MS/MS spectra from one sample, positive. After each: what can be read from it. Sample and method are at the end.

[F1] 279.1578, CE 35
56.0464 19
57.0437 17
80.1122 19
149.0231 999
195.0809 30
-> Composition C16H23O4+; not identified further. Class: Benzene and substituted derivatives. Estimated probability 1.00. Retention 24.0 min.
Annotated peaks: 149.0231: C8H5O3+ (loss of C8H18O)
Candidates for C16H22O4 [M+H]+, with the chance of each: Diisobutyl phthalate, CC(C)COC(=O)c1ccccc1C(=O)OCC(C)C: 0.30; Dibutyl phthalate, CCCCOC(=O)c1ccccc1C(=O)OCCCC: 0.07; something else: 0.63

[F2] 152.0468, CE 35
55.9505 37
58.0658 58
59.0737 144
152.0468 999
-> Composition C6H11KNO+; not identified further. This ion alone may not settle the call. Estimated probability 0.90. Retention 26.3 min.
Annotated peaks: 58.0658: C3H8N+ (loss of C3H3KO); 152.0468: C6H11KNO+ (precursor)

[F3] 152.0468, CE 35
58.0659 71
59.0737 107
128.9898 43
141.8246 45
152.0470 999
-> Composition C6H11KNO+; not identified further. This ion alone may not settle the call. Estimated probability 0.97. Retention 26.7 min.
Annotated peaks: 58.0659: C3H8N+ (loss of C3H3KO); 152.0470: C6H11KNO+ (precursor)

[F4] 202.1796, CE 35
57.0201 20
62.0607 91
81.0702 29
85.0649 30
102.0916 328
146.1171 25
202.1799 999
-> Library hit: 4-Hydroxy-1-(2-hydroxyethyl)-2,2,6,6-tetramethylpiperidine; C11H23NO2; [M+H]+; CC1(C)CC(O)CC(C)(C)N1CCO. Retention 26.5 min.
Annotated peaks: 62.0607: C2H8NO+ (loss of C9H16O); 81.0702: C6H9+ (loss of C5H15NO2); 85.0649: C5H9O+ (loss of C6H15NO); 102.0916: C5H12NO+ (loss of C6H12O); 146.1171: C7H16NO2+ (loss of C4H8); 202.1799: C11H24NO2+ (precursor)

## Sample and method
Species: Mus musculus
Instrument: Thermo Q Exactive Orbitrap
Preparation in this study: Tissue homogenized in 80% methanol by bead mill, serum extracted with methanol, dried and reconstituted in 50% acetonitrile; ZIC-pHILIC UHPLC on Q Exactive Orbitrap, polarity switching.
Sample: treatment: 13C-glucose infusion of dam for 3 hours; health: diabetic pregnancy (hyperglycemic); time: embryonic day 15; material: fetal brain; genotype: Akita diabetic dam
Data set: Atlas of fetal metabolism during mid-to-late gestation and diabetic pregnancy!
